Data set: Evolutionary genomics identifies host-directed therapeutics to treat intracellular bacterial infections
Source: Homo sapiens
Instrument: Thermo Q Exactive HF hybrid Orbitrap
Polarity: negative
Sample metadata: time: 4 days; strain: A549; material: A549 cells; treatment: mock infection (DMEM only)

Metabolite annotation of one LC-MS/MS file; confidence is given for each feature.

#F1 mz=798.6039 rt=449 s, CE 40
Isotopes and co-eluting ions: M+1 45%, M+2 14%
78.9578 = 20%
140.0103 = 8%
196.0377 = 4% (C5H11NO5P-)
253.2173 = 100% (C16H29O2-)
281.2486 = 54% (C18H33O2-)
283.2625 = 9%
301.7795 = 6%
335.2953 = 19% (C22H39O2-)
337.3114 = 31% (C22H41O2-)
365.3429 = 32% (C24H45O2-)
562.3862 = 3%
798.6029 = 30% (precursor)
Which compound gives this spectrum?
Fragments are those of a phosphatidylethanolamine. Mass fits PE 40:2, C45H86NO8P, as [M-H]-.

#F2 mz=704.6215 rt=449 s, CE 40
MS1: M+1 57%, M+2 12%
59.0126 = 72%
235.2076 = 5%
301.7860 = 5%
347.3317 = 6% (C24H43O-)
364.3593 = 5%
388.3597 = 5%
390.3743 = 27% (C26H48NO-)
644.5989 = 100% (C42H78NO3- (loss of C2H4O2))
Identity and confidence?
The ion is C44H82NO5-. Class: Sphingolipids.

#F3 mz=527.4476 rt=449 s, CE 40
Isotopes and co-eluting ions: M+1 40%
215.1443 = 1% (C15H19O-)
224.0688 = 1%
229.1595 = 6% (C16H21O-)
231.1750 = 6% (C16H23O-)
257.1549 = 14% (C17H21O2-)
275.1654 = 3% (C17H23O3-)
282.6913 = 1%
301.7683 = 1%
301.8031 = 1%
383.4506 = 1%
527.4471 = 100% (precursor)
Which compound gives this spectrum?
C35H59O3-; most likely C35H60O3 as [M-H]-. No structure assigned.
Ranked candidates for C35H60O3 [M-H]-: CCCCCCCCCCCCCCCCCCOC(=O)C=Cc1cc(C(C)(C)C)c(O)c(C(C)(C)C)c1 0.23 | CCCCCCCCCCCCCCCCCCOC(=O)C=Cc1cc(C(C)(C)C)cc(C(C)(C)C)c1O 0.08 | octadecyl 2-(3,5-ditert-butyl-2-hydroxyphenyl)prop-2-enoate, C=C(C(=O)OCCCCCCCCCCCCCCCCCC)c1cc(C(C)(C)C)cc(C(C)(C)C)c1O 0.03 | other 0.66

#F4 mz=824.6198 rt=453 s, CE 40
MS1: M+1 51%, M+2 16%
61.9870 = 48%
78.9580 = 24% (O3P-)
140.0109 = 21% (C2H7NO4P-)
253.2178 = 72% (C16H29O2-)
279.2320 = 100% (C18H31O2-)
281.2480 = 56% (C18H33O2-)
301.7926 = 58%
361.3100 = 15% (C24H41O2-)
363.3258 = 22% (C24H43O2-)
365.3416 = 37% (C24H45O2-)
391.3580 = 13% (C26H47O2-)
433.2649 = 11%
449.5213 = 13%
470.0342 = 12%
824.6226 = 34% (precursor)
What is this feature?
[M-H]- of PE 42:3, C47H88NO8P (rule-based lipid annotation).

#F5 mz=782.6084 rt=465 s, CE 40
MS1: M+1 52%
78.9579 = 21%
140.0106 = 5%
301.8068 = 5%
335.2962 = 51% (C22H39O2-)
337.2645 = 3%
337.3113 = 100% (C22H41O2-)
363.3273 = 17% (C24H43O2-)
462.2990 = 5% (C23H45NO6P-)
464.3167 = 3%
782.6076 = 29% (precursor)
Identity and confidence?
C45H85NO7P-; most likely C45H86NO7P as [M-H]-. No structure assigned. Class: Glycerophospholipids.

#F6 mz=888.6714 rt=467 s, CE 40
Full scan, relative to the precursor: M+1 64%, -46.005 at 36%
78.9579 = 44%
81.9357 = 10%
89.0234 = 11% (C3H5O3-)
93.1161 = 11%
168.0425 = 13% (C4H11NO4P-)
227.2019 = 26% (C14H27O2-)
255.2333 = 100% (C16H31O2-)
301.7951 = 14%
337.3107 = 21% (C22H41O2-)
359.3724 = 11%
365.3420 = 79% (C24H45O2-)
393.3728 = 13% (C26H49O2-)
498.4899 = 13% (C31H64NO3-)
749.9500 = 12%
828.6573 = 98%
What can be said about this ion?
The ion is C49H95NO10P-. Class: Glycerophospholipids.

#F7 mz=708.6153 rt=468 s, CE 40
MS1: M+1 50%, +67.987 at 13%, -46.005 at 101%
59.0126 = 18%
61.9871 = 46%
95.8581 = 3%
110.0231 = 3%
165.8812 = 3%
208.0676 = 3%
301.7966 = 20%
337.3470 = 20% (C23H45O-)
383.3526 = 5% (C24H47O3-)
662.6096 = 100% (C42H80NO4- (loss of CH2O2))
Identity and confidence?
The ion is C43H82NO6-. Class: Fatty Acyls.

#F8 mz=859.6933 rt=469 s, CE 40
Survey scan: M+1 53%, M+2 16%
78.9578 = 100%
168.0421 = 26% (C4H11NO4P-)
799.6707 = 47% (C46H92N2O6P- (loss of C2H4O2))
Identity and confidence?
SM 42:1;O2, C47H95N2O6P, [M+HCOO]-; sphingomyelin by its class-specific fragments. Sum composition; the individual chains are not resolved.

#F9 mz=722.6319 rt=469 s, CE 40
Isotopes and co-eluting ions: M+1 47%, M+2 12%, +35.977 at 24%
61.9870 = 5%
235.2060 = 4%
301.7997 = 3%
337.3472 = 15% (C23H45O-)
365.3424 = 5% (C24H45O2-)
662.6100 = 100% (C42H80NO4- (loss of C2H4O2))
Identity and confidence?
C44H84NO6-; most likely C42H81NO4 as [M+CH3COO]-. No structure assigned. Class: Fatty Acyls.

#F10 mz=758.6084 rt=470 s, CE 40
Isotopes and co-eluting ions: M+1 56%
78.9577 = 14%
281.2490 = 22% (C18H33O2-)
301.8018 = 22%
309.2805 = 16% (C20H37O2-)
337.3109 = 100% (C22H41O2-)
354.0031 = 6%
438.3005 = 8%
571.4605 = 5%
601.6792 = 6%
636.8496 = 6%
758.6084 = 30% (precursor)
What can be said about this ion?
C43H85NO7P-; most likely C43H86NO7P as [M-H]-. No structure assigned. Class: Glycerophospholipids.

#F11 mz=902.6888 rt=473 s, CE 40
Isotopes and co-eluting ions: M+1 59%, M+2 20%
72.9920 = 33%
75.0076 = 67%
78.9579 = 38%
84.0223 = 9%
86.0291 = 9%
89.0233 = 11%
230.8946 = 9%
253.2169 = 49% (C16H29O2-)
255.2332 = 14% (C16H31O2-)
281.2496 = 49%
283.2643 = 25% (C18H35O2-)
301.7834 = 40%
301.8171 = 12%
337.3111 = 72% (C22H41O2-)
339.3279 = 17%
348.0580 = 10%
365.3406 = 49%
367.3573 = 23% (C24H47O2-)
826.6816 = 37%
828.6495 = 100% (C47H91NO8P- (loss of C3H6O2))
861.1892 = 11%
Identity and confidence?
Level 3: PC 40:1 | C48H94NO8P | [M+CH3COO]-. Sum composition; the individual chains are not resolved.

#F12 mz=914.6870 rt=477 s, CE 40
78.9580 = 22% (O3P-)
84.0685 = 6%
168.0417 = 7%
253.2173 = 100% (C16H29O2-)
281.2489 = 21% (C18H33O2-)
301.7836 = 26%
363.3236 = 6%
365.3444 = 12%
365.8857 = 8%
393.3737 = 41% (C26H49O2-)
810.3510 = 7%
854.6653 = 70% (C49H93NO8P- (loss of C2H4O2))
Which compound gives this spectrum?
Level 3: PC 16:1_26:1 | C50H96NO8P | [M+HCOO]-.

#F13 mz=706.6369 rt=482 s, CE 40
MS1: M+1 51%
59.0125 = 65%
237.2219 = 7% (C16H29O-)
263.2386 = 4% (C18H31O-)
301.7930 = 6%
347.3309 = 6% (C24H43O-)
364.3612 = 4%
365.3428 = 4%
390.3738 = 31% (C26H48NO-)
406.3721 = 3%
646.6146 = 100% (C42H80NO3- (loss of C2H4O2))
What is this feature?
The ion is C44H84NO5-. Class: Sphingolipids.

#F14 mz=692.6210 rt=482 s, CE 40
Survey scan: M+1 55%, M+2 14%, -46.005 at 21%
59.0127 = 12%
237.2231 = 9% (C16H29O-)
263.2398 = 4%
301.7620 = 6%
301.8040 = 12%
347.3315 = 5% (C24H43O-)
365.3405 = 5%
390.3748 = 27% (C26H48NO-)
646.6140 = 100% (C42H80NO3- (loss of CH2O2))
What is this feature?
The ion is C43H82NO5-. Class: Sphingolipids.

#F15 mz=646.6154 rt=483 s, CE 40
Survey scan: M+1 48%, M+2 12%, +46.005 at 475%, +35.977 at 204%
237.2219 = 13% (C16H29O-)
263.2370 = 8% (C18H31O-)
266.2488 = 2%
301.7967 = 7%
347.3318 = 11% (C24H43O-)
364.3585 = 7% (C24H46NO-)
365.3439 = 9%
390.3741 = 57% (C26H48NO-)
406.3701 = 6%
598.5936 = 4% (C41H76NO- (loss of CH4O2))
614.5858 = 5% (C41H76NO2- (loss of CH4O))
616.6026 = 7% (C41H78NO2- (loss of CH2O))
646.6151 = 100% (precursor)
Best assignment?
The ion is C42H80NO3-. Class: Sphingolipids.

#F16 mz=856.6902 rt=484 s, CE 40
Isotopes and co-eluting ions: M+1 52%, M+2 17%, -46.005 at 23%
70.9122 = 4%
71.0126 = 65%
72.9922 = 5% (C2HO3-)
75.0432 = 3%
85.0284 = 14% (C4H5O2-)
89.0233 = 51%
95.0128 = 4% (C5H3O2-)
95.8571 = 5%
101.0232 = 38%
110.1396 = 4%
113.0232 = 24%
119.0338 = 13%
143.0343 = 8% (C6H7O4-)
161.0443 = 6%
179.0553 = 11% (C6H11O6-)
227.2858 = 3%
237.2228 = 5% (C16H29O-)
301.7703 = 9%
301.8121 = 8%
349.3481 = 9% (C24H45O-)
366.3730 = 7% (C24H48NO-)
367.3576 = 12% (C24H47O2-)
392.3899 = 26% (C26H50NO-)
436.0827 = 4%
648.6295 = 61% (C42H82NO3-)
810.6836 = 100% (C48H92NO8- (loss of CH2O2))
Annotation?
The ion is C49H94NO10-.

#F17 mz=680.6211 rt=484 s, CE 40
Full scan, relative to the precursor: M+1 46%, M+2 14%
59.0125 = 74%
68.9550 = 4%
237.2217 = 8% (C16H29O-)
301.7787 = 9%
321.3175 = 12%
338.3427 = 5% (C22H44NO-)
339.3263 = 3%
364.3586 = 31% (C24H46NO-)
380.3533 = 4% (C24H46NO2-)
392.3904 = 6% (C26H50NO-)
572.5813 = 4%
620.5988 = 100% (C40H78NO3- (loss of C2H4O2))
Annotation?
The ion is C42H82NO5-. Class: Sphingolipids.

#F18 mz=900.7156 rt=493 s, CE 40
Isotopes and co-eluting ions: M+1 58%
71.0126 = 28%
78.9581 = 15%
82.0898 = 5%
89.0234 = 18% (C3H5O3-)
101.0232 = 10%
187.1868 = 5%
200.8565 = 5%
281.2477 = 7% (C18H33O2-)
301.7878 = 10%
365.3407 = 9%
391.3572 = 21% (C26H47O2-)
660.6287 = 22% (C43H82NO3-)
678.6290 = 7%
840.6932 = 100% (C49H94NO9- (loss of C2H4O2))
844.2311 = 6%
Best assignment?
The ion is C51H98NO11-.
